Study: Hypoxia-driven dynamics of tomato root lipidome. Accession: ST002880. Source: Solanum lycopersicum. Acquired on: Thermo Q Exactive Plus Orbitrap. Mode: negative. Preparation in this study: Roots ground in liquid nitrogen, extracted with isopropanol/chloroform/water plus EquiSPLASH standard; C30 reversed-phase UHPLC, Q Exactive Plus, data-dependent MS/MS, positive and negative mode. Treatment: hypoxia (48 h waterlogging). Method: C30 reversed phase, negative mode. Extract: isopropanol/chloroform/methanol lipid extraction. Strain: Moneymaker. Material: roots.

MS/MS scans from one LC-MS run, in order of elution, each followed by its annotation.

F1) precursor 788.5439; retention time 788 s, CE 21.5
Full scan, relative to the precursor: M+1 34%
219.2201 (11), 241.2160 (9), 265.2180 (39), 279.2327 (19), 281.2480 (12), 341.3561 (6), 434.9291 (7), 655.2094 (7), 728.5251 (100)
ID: C42H79NO10P-; most likely C41H78NO8P as [M+HCOO]-. No structure assigned. Likely class: Glycerophospholipids. Estimated probability 0.98.
Fragment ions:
265.2180 C17H29O2-
279.2327 C18H31O2-
281.2480 C18H33O2-
728.5251 C40H75NO8P- (C2H4O2 lost)

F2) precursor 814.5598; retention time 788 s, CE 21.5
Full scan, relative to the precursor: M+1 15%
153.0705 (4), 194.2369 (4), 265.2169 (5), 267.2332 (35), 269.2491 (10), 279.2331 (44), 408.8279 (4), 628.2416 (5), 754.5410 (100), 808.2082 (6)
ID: Lipid: PC 17:1_18:2 (C43H80NO8P, [M+HCOO]-).
Fragment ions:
265.2169 C17H29O2-
267.2332 C17H31O2-
269.2491 C17H33O2-
279.2331 C18H31O2-
754.5410 C42H77NO8P- (C2H4O2 lost)

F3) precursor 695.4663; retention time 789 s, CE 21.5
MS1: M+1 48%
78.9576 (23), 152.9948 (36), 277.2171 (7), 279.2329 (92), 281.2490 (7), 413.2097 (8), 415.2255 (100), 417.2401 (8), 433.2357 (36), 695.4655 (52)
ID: PA 18:2_18:2, C39H69O8P, [M-H]-; phosphatidic acid by its class-specific fragments.
Fragment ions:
277.2171 C18H29O2-
279.2329 C18H31O2-
281.2490 C18H33O2-
413.2097 C21H34O6P-
415.2255 C21H36O6P-
417.2401 C21H38O6P-
433.2357 C21H38O7P-
695.4655 C39H68O8P- precursor

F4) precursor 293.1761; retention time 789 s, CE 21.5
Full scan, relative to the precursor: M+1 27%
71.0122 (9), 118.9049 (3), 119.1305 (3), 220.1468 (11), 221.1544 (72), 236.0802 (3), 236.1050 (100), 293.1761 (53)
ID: Ion formula C17H25O4-; adduct and structure open. Estimated probability 1.00.
Fragment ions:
220.1468 C14H20O2-•
221.1544 C14H21O2- (C3H4O2 lost)
236.1050 C13H16O4-•
293.1761 C17H25O4- precursor

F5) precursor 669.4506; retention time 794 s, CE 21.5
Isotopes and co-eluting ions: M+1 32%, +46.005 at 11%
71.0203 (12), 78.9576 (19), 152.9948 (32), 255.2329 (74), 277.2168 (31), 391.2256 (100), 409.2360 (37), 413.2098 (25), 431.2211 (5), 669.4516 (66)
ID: Level 3: PA 16:0_18:3 | C37H67O8P | [M-H]-.
Fragment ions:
255.2329 C16H31O2-
277.2168 C18H29O2-
391.2256 C19H36O6P-
409.2360 C19H38O7P-
413.2098 C21H34O6P-
431.2211 C21H36O7P-
669.4516 C37H66O8P- precursor

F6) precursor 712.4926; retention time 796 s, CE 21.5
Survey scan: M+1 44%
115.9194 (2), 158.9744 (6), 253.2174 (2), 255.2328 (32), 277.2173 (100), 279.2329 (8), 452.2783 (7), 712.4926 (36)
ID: Lipid: PE 16:0_18:3 (C39H72NO8P, [M-H]-). Double-bond positions are not determined.
Fragment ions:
255.2328 C16H31O2-
277.2173 C18H29O2-
279.2329 C18H31O2-
452.2783 C21H43NO7P-
712.4926 C39H71NO8P- precursor

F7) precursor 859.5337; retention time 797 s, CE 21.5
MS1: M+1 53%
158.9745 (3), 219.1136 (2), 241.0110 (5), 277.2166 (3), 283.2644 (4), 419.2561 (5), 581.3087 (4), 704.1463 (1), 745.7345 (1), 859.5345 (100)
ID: Head-group and chain ions give phosphatidylinositol: PI 18:0_18:3, C45H81O13P, [M-H]-.
Fragment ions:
241.0110 C6H10O8P-
277.2166 C18H29O2-
283.2644 C18H35O2-
419.2561 C21H40O6P-
581.3087 C27H50O11P-
859.5345 C45H80O13P- precursor

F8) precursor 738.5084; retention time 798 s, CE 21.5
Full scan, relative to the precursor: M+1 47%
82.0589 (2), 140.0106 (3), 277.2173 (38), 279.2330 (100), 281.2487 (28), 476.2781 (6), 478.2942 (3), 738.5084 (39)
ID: Lipid: PE 18:2_18:2 (C41H74NO8P, [M-H]-). Chain lengths come from the fragments; sn-positions and double-bond positions are open.
Fragment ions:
277.2173 C18H29O2-
279.2330 C18H31O2-
281.2487 C18H33O2-
476.2781 C23H43NO7P-
738.5084 C41H73NO8P- precursor

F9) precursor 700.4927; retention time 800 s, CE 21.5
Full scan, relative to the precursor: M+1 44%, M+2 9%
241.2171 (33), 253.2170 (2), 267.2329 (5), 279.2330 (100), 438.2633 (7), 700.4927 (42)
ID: Lipid: PE 15:0_18:2 (C38H72NO8P, [M-H]-).
Fragment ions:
241.2171 C15H29O2-
267.2329 C17H31O2-
279.2330 C18H31O2-
438.2633 C20H41NO7P-
700.4927 C38H71NO8P- precursor

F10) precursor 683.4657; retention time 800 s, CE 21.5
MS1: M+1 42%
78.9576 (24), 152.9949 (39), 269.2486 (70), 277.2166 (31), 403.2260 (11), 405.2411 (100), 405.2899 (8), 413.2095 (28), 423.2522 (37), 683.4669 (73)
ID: Head-group and chain ions give phosphatidic acid: PA 17:0_18:3, C38H69O8P, [M-H]-.
Fragment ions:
152.9949 C3H6O5P-
269.2486 C17H33O2-
277.2166 C18H29O2-
403.2260 C20H36O6P-
405.2411 C20H38O6P-
413.2095 C21H34O6P-
423.2522 C20H40O7P-
683.4669 C38H68O8P- precursor

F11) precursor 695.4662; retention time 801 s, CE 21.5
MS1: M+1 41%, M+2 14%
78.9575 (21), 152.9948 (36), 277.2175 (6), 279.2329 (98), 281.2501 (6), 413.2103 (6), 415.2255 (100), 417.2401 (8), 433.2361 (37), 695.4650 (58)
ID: [M-H]- of PA 18:2_18:2, C39H69O8P (rule-based lipid annotation).
Fragment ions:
152.9948 C3H6O5P-
277.2175 C18H29O2-
279.2329 C18H31O2-
413.2103 C21H34O6P-
415.2255 C21H36O6P-
417.2401 C21H38O6P-
433.2361 C21H38O7P-
695.4650 C39H68O8P- precursor

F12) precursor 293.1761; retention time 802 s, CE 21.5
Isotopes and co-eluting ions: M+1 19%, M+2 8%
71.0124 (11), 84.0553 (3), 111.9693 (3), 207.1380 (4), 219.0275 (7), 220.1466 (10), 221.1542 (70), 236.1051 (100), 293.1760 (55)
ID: C17H25O4-; most likely C17H26O4 as [M-H]-. No structure assigned. Estimated probability 0.99.
Ranked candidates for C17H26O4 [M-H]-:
0.37 CC(C)(C)C1=CC(O)(CCC(=O)O)C=C(C(C)(C)C)C1=O
0.04 CCOC(=O)C1=CC(O)(C(C)(C)C)C(=O)C(C(C)(C)C)=C1
0.04 (3,5-ditert-butyl-4-hydroxyphenyl) 3-hydroxypropanoate, CC(C)(C)c1cc(OC(=O)CCO)cc(C(C)(C)C)c1O
0.55 something else
Fragment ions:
207.1380 C13H19O2- (C4H6O2 lost)
220.1466 C14H20O2-•
221.1542 C14H21O2- (C3H4O2 lost)
236.1051 C13H16O4-•
293.1760 C17H25O4- precursor
